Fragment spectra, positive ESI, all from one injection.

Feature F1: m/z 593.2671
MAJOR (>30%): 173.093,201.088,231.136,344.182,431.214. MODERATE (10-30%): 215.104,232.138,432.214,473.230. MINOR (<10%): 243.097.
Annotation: Likely formula C24H40N4O13 ([M+H]+, ion C24H41N4O13+). Confidence 0.93. Retention time: 37 s.
Peak assignments: 473.230 = C20H33N4O9+; 432.214 = C22H30N3O6+; 344.182 = C15H26N3O6+; 243.097 = C10H15N2O5+; 231.136 = C10H19N2O4+; 215.104 = C9H15N2O4+; 201.088 = C8H13N2O4+; 173.093 = C7H13N2O3+
Structure candidates for C24H40N4O13 [M+H]+, most likely first: CC(C)C(NC(=O)C1CC(O)CN1C(=O)C1CC(O)CN1C(=O)C(N)COC1OC(CO)C(O)C(O)C1O)C(=O)O (in silico): 0.14; something else: 0.86

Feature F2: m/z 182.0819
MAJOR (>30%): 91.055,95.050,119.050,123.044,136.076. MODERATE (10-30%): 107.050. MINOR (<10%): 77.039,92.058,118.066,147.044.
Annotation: [M+H]+ of Tyrosine (C9H11NO3); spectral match. NC(Cc1ccc(O)cc1)C(=O)O. Belongs to Carboxylic acids and derivatives. Retention time: 33 s.
Peak assignments: 147.044 = C9H7O2+ loss of H2O + NH3; 136.076 = C8H10NO+ tyrosine immonium; 123.044 = C7H7O2+ loss of C2H5NO; 119.050 = C8H7O+ loss of CH5NO2; 118.066 = C8H8N+ loss of CH2O2 + H2O; 107.050 = C7H7O+ hydroxybenzyl; 95.050 = C6H7O+ from *c1ccc(O)cc1; 91.055 = C7H7+ benzyl/tropylium; 77.039 = C6H5+ phenyl

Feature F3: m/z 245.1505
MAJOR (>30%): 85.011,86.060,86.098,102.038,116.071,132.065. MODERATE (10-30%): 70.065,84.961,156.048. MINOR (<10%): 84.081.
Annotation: Likely formula C11H20N2O4 ([M+H]+, ion C11H21N2O4+). Likely class: Carboxylic acids and derivatives. Confidence 1.00. Retention time: 91 s.
Peak assignments: 132.065 = C5H10NO3+; 116.071 = C5H10NO2+; 86.098 = C5H12N+; 86.060 = C4H8NO+; 84.081 = C5H10N+; 70.065 = C4H8N+
Structure candidates for C11H20N2O4 [M+H]+, most likely first: CC(C)CC(N)C(=O)N1CC(O)CC1C(=O)O: 0.21; isoleucyl-hydroxyproline, CCC(C)C(N)C(=O)N1CC(O)CC1C(=O)O: 0.16; something else: 0.63

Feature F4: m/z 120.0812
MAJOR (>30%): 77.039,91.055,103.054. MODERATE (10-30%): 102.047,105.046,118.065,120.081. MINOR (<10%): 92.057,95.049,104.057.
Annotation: The ion is C8H10N+. Confidence 1.00. Retention time: 74 s.
Peak assignments: 120.081 = precursor; 103.054 = C8H7+ loss of NH3; 102.047 = C8H6+•; 91.055 = C7H7+ loss of CH3N; 77.039 = C6H5+ loss of C2H5N

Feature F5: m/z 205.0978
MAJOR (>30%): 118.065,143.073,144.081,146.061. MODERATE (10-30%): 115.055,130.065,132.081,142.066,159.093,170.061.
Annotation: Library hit: Tryptophan; C11H12N2O2; [M+H]+; NC(Cc1c[nH]c2ccccc12)C(=O)O. Class: Organoheterocyclic compounds > Indoles and derivatives. Retention time: 167 s.
Peak assignments: 170.061 = C11H8NO+ loss of H2O + NH3; 159.093 = C10H11N2+ tryptophan immonium; 146.061 = C9H8NO+ loss of C2H5NO; 144.081 = C10H10N+ loss of CH3NO2; 143.073 = C10H9N+•; 142.066 = C10H8N+ loss of CH5NO2; 132.081 = C9H10N+ from *Cc1c[nH]c2ccccc12; 130.065 = C9H8N+ indolylmethyl (quinolinium); 118.065 = C8H8N+ from *c1c[nH]c2ccccc12; 115.055 = C9H7+ loss of C2H6N2O2

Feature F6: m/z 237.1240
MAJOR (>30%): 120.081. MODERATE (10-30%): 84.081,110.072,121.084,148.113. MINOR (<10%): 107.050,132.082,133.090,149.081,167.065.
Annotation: Likely formula C12H16N2O3 ([M+H]+, ion C12H17N2O3+). Confidence 0.91. Retention time: 170 s.
Peak assignments: 148.113 = C10H14N+ loss of C2H3NO3; 132.082 = C9H10N+; 120.081 = C8H10N+; 107.050 = C7H7O+; 84.081 = C5H10N+

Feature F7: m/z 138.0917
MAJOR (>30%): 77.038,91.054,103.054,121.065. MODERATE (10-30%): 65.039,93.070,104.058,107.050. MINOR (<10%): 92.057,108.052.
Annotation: Level 3: C8H11NO | [M+H]+ | Tyramine or isomer | NCCc1ccc(O)cc1. (Benzenoids > Benzene and substituted derivatives). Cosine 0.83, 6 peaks. Retention time: 32 s.
Peak assignments: 121.065 = C8H9O+ loss of NH3; 103.054 = C8H7+ loss of H2O + NH3; 93.070 = C7H9+ loss of CH3NO; 91.054 = C7H7+ loss of CH5NO; 77.038 = C6H5+ loss of C2H7NO

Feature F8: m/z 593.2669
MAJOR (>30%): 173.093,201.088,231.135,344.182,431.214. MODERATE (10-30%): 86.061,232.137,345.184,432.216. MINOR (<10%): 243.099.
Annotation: Likely formula C24H40N4O13 ([M+H]+, ion C24H41N4O13+). Likely class: Carboxylic acids and derivatives. Confidence 0.93. Retention time: 72 s.
Peak assignments: 344.182 = C15H26N3O6+; 243.099 = C10H15N2O5+; 231.135 = C10H19N2O4+; 201.088 = C8H13N2O4+; 173.093 = C7H13N2O3+; 86.061 = C4H8NO+
Structure candidates for C24H40N4O13 [M+H]+, most likely first: CC(C)C(NC(=O)C1CC(O)CN1C(=O)C1CC(O)CN1C(=O)C(N)COC1OC(CO)C(O)C(O)C1O)C(=O)O (in silico): 0.14; something else: 0.86

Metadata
Organism or sample type: Acinonyx jubatus
Acquired on: maXis
Preparation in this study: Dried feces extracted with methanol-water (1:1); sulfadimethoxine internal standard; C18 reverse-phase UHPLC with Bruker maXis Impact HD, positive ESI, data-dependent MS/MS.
This injection: health: healthy; material: feces; method: C18 positive ESI maXis; treatment: original diet (Special Beef)
Data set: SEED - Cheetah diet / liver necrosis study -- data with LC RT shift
